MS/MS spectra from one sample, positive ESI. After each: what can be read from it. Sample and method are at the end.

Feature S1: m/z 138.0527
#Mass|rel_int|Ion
65.0220|2|
73.0281|3|C3H5O2+ loss of C4H3N
78.0336|18|C5H4N+ loss of C2H4O2
93.0574|3|
94.0651|36|C6H8N+ loss of CO2
95.0682|2|
96.0445|29|C5H6NO+ loss of C2H2O
106.0284|3|C6H4NO+ loss of CH4O
124.0394|3|C6H6NO2+ loss of CH2
138.0549|100|precursor
Composition C7H8NO2+; not identified further. Elutes at 1.0 min.

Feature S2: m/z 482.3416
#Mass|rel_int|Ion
69.0697|58|C5H9+
81.0697|98|C6H9+
93.0701|69|C7H9+
95.0856|85|C7H11+
107.0854|55|C8H11+
109.1012|100|C8H13+
135.1168|58|C10H15+
161.1322|60|C12H17+
215.1793|72|C16H23+
271.2419|83|C20H31+
C27H48NO6+; most likely C27H44O6 as [M+NH4]+. No structure assigned. Elutes at 9.7 min.

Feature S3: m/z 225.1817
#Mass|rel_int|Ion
71.0490|83|C4H7O+
81.0699|68|C6H9+
93.0700|80|C7H9+
95.0855|45|C7H11+
107.0856|44|C8H11+
109.1011|31|C8H13+
121.1012|26|
123.1166|29|C9H15+
149.1324|100|C11H17+ loss of C3H8O2
167.1426|43|C11H19O+ loss of C3H6O
Composition C14H25O2+; not identified further. Elutes at 8.3 min.

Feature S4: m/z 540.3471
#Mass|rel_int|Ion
81.0699|94|C6H9+
93.0701|40|C7H9+
95.0856|48|C7H11+
145.1012|41|C11H13+
159.1168|45|C12H15+
161.1323|39|C12H17+
175.1483|36|C13H19+
201.1640|55|C15H21+
213.1642|62|C16H21+
269.2267|100|C20H29+
C29H50NO8+; most likely C29H46O8 as [M+NH4]+. No structure assigned. Elutes at 9.5 min.

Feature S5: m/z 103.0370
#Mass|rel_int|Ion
45.0334|16|C2H5O+ loss of C2H2O2
53.0027|10|C3HO+ loss of CH6O2
57.0330|72|C3H5O+ loss of CH2O2
58.0650|18|
60.0808|50|
61.0279|18|C2H5O2+ loss of C2H2O
74.0954|9|
85.0281|100|C4H5O2+ loss of H2O
86.0348|8|
103.0393|42|precursor
Composition C4H7O3+; not identified further. Elutes at 1.0 min.

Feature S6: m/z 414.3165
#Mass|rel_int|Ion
69.0697|40|C5H9+
81.0698|100|C6H9+
93.0701|49|C7H9+
95.0857|48|C7H11+
105.0698|24|C8H9+
107.0855|37|C8H11+
109.1013|29|C8H13+
119.0855|28|C9H11+
121.1012|30|
147.1171|25|C11H15+
C23H44NO5+; most likely C23H40O5 as [M+NH4]+. No structure assigned. Elutes at 8.8 min.

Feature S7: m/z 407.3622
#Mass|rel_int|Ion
81.0696|60|C6H9+
95.0855|52|C7H11+
107.0856|33|C8H11+
109.1012|38|C8H13+
121.1012|40|
133.1013|67|C10H13+
147.1168|68|C11H15+
161.1329|36|C12H17+
201.1640|49|C15H21+
203.1798|100|C15H23+
Composition C30H47+; not identified further. Elutes at 11.8 min.
Chance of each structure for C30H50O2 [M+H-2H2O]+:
- 6% Betulin, C=C(C)C1CCC2(CO)CCC3(C)C(CCC4C5(C)CCC(O)C(C)(C)C5CCC43C)C12
- 4% Faradiol, CC1=CCC2(C)C(O)CC3(C)C(CCC4C5(C)CCC(O)C(C)(C)C5CCC43C)C2C1C
- 90% none of these

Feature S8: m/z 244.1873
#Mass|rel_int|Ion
55.0541|52|C4H7+
69.0697|47|C5H9+
81.0698|93|C6H9+
83.0857|99|C6H11+
95.0856|61|C7H11+
97.1014|45|C7H13+
121.1012|39|
163.1483|87|C12H19+ loss of CH7NO3
180.1750|100|C12H22N+ loss of CH2O2 + H2O
226.1802|38|C13H24NO2+ loss of H2O
C13H26NO3+; most likely C13H25NO3 as [M+H]+. No structure assigned. Likely class: Fatty Acyls. Elutes at 7.1 min.
Chance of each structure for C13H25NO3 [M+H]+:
- 19% 13-amino-13-oxotridecanoic acid, NC(=O)CCCCCCCCCCCC(=O)O (in silico)
- 81% none of these

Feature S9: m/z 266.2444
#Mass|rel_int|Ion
58.0650|29|C3H8N+
105.0700|8|C8H9+
109.1012|8|C8H13+
119.0855|11|C9H11+
133.1012|9|C10H13+
147.1171|33|
161.1330|8|
203.1798|18|C15H23+ loss of C2H9NO
248.2377|100|C17H30N+ loss of H2O
249.2408|19|
Composition C17H32NO+; not identified further. Elutes at 6.6 min.

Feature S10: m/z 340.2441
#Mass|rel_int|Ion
81.0698|17|C6H9+
95.0857|17|C7H11+
105.0699|14|C8H9+
109.1012|19|C8H13+
119.0854|18|C9H11+
123.1164|22|C9H15+
133.1008|23|C10H13+
147.1166|73|C11H15+
203.1794|100|C15H23+
204.1828|20|
C19H34NO4+; most likely C19H30O4 as [M+NH4]+. No structure assigned. Elutes at 9.7 min.

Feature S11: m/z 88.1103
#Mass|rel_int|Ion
45.0337|5|
45.0538|5|
55.0538|23|
56.0503|5|
60.0439|4|
69.0347|9|
71.0853|100|C5H11+ loss of NH3
72.0892|11|
86.0595|24|
88.1120|13|precursor
Composition C5H14N+; not identified further. Elutes at 1.1 min.

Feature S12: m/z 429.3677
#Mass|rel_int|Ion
57.0697|19|C4H9+
71.0854|17|C5H11+
163.1118|17|C11H15O+
165.0909|100|C10H13O2+
166.0943|12|
177.0910|17|C11H13O2+
191.1066|17|C12H15O2+
205.1222|20|C13H17O2+
219.1380|14|C14H19O2+
429.3728|19|precursor
Composition C29H49O2+; not identified further. Elutes at 11.5 min.
Chance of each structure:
- 12% Cc1c(C)c2c(c(C)c1O)C=CC(C)(CCCC(C)CCCC(C)CCCC(C)C)O2 as [M+H]+
- 9% Tocopherylquinone, CC1=C(C)C(=O)C(CCC(C)(O)CCCC(C)CCCC(C)CCCC(C)C)=C(C)C1=O as [M+H-H2O]+
- 4% Cc1c(C)c2c(c(C)c1O)CCC(C)(CCCC(C)CCCC(C)CCCC(C)(C)O)O2 as [M+H-H2O]+
- 3% 13-hydroxy-alpha-tocopherol, Cc1c(C)c2c(c(C)c1O)CCC(C)(CCCC(C)CCCC(C)CCCC(C)CO)O2 as [M+H-H2O]+
- 72% none of these

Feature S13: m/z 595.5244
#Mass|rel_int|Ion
81.0700|20|C6H9+
83.0855|12|C6H11+
95.0854|17|C7H11+
109.1011|14|C8H13+
239.2368|11|C16H31O+
313.2743|100|C19H37O3+
314.2778|25|
339.2896|99|C21H39O3+
340.2935|31|
577.5200|21|C37H69O4+ loss of H2O
Tentative composition C37H71O5+. Elutes at 11.9 min.

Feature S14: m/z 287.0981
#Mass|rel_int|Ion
168.0802|17|C12H10N+
180.0801|47|C13H10N+
195.0912|16|C13H11N2+ loss of C2H4O4
196.0757|23|C13H10NO+ loss of C2H5NO3
214.0860|19|C13H12NO2+ loss of C2H3NO2
224.0701|100|C14H10NO2+ loss of CH5NO2
241.0967|89|C14H13N2O2+ loss of CH2O2
242.0993|19|
252.0653|43|C15H10NO3+ loss of H2O + NH3
270.0759|17|C15H12NO4+ loss of NH3
C15H15N2O4+; most likely C15H14N2O4 as [M+H]+. No structure assigned. Elutes at 5.0 min.

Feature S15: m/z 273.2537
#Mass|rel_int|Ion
69.0697|51|C5H9+
81.0697|100|C6H9+
83.0855|25|C6H11+
93.0700|38|C7H9+
95.0856|82|C7H11+
107.0856|42|C8H11+
109.1012|49|C8H13+
121.1012|35|
123.1168|26|C9H15+
149.1324|26|C11H17+
Composition C20H33+; not identified further. Elutes at 9.9 min.

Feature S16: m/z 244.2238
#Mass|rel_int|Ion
57.0696|37|C4H9+
62.0599|100|C2H8NO+
67.0541|6|C5H7+
71.0854|19|C5H11+
81.0697|9|C6H9+
85.1013|8|C6H13+
95.0859|11|C7H11+
109.1011|6|C8H13+
226.2166|14|C14H28NO+ loss of H2O
227.2011|10|C14H27O2+ loss of NH3
[M+H]+ of C14H29NO2: N-lauroylethanolamine, CCCCCCCCCCCC(=O)NCCO, or an isomer much like it. Elutes at 8.4 min.
Chance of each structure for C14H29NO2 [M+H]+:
- 90% N-lauroylethanolamine, CCCCCCCCCCCC(=O)NCCO
- 10% none of these

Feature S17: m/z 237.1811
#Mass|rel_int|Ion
69.0696|10|C5H9+
71.0490|100|C4H7O+
81.0698|25|C6H9+
89.0599|31|
93.0701|24|C7H9+
105.0698|10|C8H9+
107.0856|12|C8H11+
109.1011|13|C8H13+
147.1167|20|C11H15+ loss of C4H10O2
149.1322|16|C11H17+ loss of C4H8O2
Composition C15H25O2+; not identified further. Elutes at 8.2 min.

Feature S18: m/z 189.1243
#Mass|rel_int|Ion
105.0700|40|C8H9+ loss of C5H8O
119.0853|46|C9H11+ loss of C4H6O
145.1006|50|C11H13+ loss of C2H4O
147.1169|34|C11H15+ loss of C2H2O
149.0229|17|
156.0935|100|C12H12+•
159.0796|26|C11H11O+ loss of C2H6
171.1164|67|C13H15+ loss of H2O
174.1043|19|C12H14O+•
189.1274|54|precursor
Composition C13H17O+; not identified further. Elutes at 7.0 min.

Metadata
Source: Taonia atomaria
Instrument: LCMS q-TOF
Study design: Surface metabolome of the brown alga Taonia atomaria was compared between basal, median and apical thallus parts sampled at two sites. Surface extracts were made by a 5 s methanol dip and analysed by LC-QToF MS in positive mode.
Run details: extract: methanol surface dip (5 s); material: thallus surface
Study: Taonia atomaria intrathallE project LCMS pos
Accession: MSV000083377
